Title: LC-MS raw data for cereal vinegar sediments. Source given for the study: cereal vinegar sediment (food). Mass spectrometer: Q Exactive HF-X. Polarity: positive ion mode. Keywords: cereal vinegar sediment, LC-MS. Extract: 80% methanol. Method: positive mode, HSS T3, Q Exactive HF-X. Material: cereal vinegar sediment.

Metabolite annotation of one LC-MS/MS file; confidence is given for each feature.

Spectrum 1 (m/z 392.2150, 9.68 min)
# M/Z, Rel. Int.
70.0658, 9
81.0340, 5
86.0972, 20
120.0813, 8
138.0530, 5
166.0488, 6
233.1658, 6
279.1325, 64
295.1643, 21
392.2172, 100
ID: C18H31N3NaO5+; most likely C18H31N3O5 as [M+Na]+. No structure assigned. Likely class: Carboxylic acids and derivatives.

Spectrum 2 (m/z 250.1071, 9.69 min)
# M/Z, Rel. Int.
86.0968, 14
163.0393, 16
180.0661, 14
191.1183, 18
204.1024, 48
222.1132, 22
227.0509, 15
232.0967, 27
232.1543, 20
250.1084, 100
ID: Ion formula C13H16NO4+; adduct and structure open.

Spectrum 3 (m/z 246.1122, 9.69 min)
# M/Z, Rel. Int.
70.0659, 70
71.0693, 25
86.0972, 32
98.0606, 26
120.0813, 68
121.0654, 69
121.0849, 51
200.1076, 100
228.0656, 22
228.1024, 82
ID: Ion formula C14H16NO3+; adduct and structure open.

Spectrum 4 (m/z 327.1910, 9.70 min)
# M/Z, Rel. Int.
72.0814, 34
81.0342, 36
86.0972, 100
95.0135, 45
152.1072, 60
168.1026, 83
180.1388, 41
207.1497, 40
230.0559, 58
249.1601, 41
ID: Tentative composition C16H27N2O5+.

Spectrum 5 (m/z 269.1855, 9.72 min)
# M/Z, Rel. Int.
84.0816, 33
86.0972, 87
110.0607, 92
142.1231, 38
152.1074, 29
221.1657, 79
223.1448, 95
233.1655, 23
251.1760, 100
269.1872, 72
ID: Tentative composition C14H25N2O3+. Another ion of the same compound would help confirm this.

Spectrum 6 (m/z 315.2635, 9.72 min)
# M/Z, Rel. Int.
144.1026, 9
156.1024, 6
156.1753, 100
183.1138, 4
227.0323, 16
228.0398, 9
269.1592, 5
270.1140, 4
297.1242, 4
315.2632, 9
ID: C17H35N2O3+; most likely C17H34N2O3 as [M+H]+. No structure assigned. Likely class: Carboxylic acids and derivatives.

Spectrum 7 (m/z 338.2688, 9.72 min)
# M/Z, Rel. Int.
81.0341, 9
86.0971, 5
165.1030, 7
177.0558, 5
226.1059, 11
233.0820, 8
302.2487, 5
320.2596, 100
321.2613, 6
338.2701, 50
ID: C20H36NO3+; most likely C20H35NO3 as [M+H]+. No structure assigned.

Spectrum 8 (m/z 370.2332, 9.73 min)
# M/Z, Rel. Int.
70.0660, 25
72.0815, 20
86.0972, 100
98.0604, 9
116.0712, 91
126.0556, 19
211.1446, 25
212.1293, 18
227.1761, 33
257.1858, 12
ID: C18H32N3O5+; most likely C18H31N3O5 as [M+H]+. No structure assigned. Likely class: Carboxylic acids and derivatives.

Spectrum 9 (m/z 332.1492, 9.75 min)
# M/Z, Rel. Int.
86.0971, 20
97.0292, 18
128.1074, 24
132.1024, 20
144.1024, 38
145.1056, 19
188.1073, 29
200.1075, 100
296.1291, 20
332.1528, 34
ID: Ion formula C18H22NO5+; adduct and structure open.

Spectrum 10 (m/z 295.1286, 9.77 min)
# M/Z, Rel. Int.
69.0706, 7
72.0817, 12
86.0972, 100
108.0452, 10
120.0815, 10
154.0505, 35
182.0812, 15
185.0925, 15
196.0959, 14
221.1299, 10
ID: C14H19N2O5+; most likely C14H18N2O5 as [M+H]+. No structure assigned. Likely class: Carboxylic acids and derivatives.

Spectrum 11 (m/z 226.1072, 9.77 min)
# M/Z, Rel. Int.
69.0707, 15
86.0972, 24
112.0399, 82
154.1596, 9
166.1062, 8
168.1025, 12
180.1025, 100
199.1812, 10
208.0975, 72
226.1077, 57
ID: Ion formula C11H16NO4+; adduct and structure open.

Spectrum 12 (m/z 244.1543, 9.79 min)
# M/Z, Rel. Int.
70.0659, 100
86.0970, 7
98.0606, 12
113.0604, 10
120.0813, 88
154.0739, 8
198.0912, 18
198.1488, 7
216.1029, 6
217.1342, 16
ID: Ion formula C12H22NO4+; adduct and structure open. Likely class: Carboxylic acids and derivatives.

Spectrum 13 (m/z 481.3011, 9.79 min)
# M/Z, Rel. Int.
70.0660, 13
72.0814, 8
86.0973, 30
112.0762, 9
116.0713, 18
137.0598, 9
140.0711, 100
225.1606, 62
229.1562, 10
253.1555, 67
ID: C24H41N4O6+; most likely C24H40N4O6 as [M+H]+. No structure assigned. Likely class: Polypeptides.

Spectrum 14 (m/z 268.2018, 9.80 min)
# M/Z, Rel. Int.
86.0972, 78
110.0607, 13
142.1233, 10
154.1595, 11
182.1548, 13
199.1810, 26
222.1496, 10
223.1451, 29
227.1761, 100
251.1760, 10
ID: Ion formula C14H26N3O2+; adduct and structure open.

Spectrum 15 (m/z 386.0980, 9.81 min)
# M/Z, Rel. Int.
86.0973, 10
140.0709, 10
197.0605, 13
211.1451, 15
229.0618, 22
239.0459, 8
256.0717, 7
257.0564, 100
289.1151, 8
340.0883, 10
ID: Ion C16H18F2N3O4S+; neutral C16H17F2N3O4S, RDBE 9; structure open.

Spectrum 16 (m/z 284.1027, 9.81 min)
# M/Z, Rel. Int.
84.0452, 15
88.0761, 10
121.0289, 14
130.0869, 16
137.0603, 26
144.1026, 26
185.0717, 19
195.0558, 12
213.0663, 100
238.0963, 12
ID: No annotation.

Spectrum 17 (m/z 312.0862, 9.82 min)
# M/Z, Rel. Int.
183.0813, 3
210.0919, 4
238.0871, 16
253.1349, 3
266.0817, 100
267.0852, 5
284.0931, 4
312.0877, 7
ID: C17H14NO5+; most likely C17H13NO5 as [M+H]+. No structure assigned.

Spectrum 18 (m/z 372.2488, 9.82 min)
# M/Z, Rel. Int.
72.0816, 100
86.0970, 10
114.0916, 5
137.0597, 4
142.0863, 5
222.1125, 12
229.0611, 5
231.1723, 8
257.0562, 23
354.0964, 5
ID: C18H34N3O5+; most likely C18H33N3O5 as [M+H]+. No structure assigned.

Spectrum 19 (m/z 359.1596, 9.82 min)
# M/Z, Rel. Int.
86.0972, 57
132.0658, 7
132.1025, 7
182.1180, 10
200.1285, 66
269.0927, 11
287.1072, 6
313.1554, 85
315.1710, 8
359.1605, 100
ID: Tentative composition C19H23N2O5+.

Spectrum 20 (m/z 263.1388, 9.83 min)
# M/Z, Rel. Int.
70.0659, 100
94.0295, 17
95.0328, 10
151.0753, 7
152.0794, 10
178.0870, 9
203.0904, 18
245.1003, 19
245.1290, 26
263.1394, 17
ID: C14H19N2O3+; most likely C14H18N2O3 as [M+H]+. No structure assigned. Likely class: Carboxylic acids and derivatives.
Candidates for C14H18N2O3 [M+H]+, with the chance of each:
Prolylyphenylalanine, O=C(O)C(Cc1ccccc1)NC(=O)C1CCCN1 (16%)
none of these (84%)

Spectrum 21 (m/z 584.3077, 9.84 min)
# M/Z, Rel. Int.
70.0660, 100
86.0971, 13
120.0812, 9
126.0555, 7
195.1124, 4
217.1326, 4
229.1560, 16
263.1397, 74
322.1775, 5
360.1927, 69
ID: C30H42N5O7+; most likely C30H41N5O7 as [M+H]+. No structure assigned. Likely class: Polypeptides. Another ion of the same compound would help confirm this.

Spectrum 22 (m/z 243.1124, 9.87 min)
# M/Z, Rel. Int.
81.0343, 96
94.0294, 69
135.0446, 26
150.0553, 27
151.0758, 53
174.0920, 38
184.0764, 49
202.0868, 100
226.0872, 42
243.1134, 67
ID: Formula only (level 4): ion C14H15N2O2+; adduct uncertain.

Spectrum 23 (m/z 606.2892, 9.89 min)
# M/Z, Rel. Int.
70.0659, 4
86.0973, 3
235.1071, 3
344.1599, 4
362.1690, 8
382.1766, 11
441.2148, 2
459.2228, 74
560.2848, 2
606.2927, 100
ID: C30H41N5NaO7+; most likely C30H41N5O7 as [M+Na]+. No structure assigned. Likely class: Polypeptides.

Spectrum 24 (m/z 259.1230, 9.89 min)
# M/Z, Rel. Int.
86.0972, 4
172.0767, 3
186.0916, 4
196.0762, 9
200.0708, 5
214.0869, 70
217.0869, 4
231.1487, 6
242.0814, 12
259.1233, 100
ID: Unassigned.

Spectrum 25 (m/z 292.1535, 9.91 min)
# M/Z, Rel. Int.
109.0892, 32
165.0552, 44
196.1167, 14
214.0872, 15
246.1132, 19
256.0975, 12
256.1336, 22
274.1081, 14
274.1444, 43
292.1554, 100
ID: Ion formula C16H22NO4+; adduct and structure open.

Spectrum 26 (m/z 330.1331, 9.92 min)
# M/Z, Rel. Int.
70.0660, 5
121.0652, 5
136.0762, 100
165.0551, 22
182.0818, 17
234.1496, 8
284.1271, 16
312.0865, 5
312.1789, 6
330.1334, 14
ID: Ion formula C18H20NO5+; adduct and structure open. Likely class: Carboxylic acids and derivatives.

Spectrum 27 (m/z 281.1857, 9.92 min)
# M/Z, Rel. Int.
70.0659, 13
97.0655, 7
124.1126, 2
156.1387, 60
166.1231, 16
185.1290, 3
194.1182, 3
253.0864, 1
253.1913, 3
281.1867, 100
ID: Ion formula C15H25N2O3+; adduct and structure open. Likely class: Carboxylic acids and derivatives.

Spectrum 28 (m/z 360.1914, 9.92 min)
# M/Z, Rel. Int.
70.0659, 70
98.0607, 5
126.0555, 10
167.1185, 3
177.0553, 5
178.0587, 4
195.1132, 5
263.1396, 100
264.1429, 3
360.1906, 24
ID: Ion formula C19H26N3O4+; adduct and structure open. Likely class: Polypeptides.

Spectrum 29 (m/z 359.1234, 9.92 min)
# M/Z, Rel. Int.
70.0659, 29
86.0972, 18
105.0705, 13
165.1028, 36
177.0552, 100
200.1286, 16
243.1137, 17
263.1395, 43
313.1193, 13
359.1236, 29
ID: C18H19N2O6+; most likely C18H18N2O6 as [M+H]+. No structure assigned.

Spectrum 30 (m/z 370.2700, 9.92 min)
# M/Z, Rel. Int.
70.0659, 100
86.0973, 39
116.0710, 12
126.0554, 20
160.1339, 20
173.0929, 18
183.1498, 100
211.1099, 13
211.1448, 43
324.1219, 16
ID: C19H36N3O4+; most likely C19H35N3O4 as [M+H]+. No structure assigned.
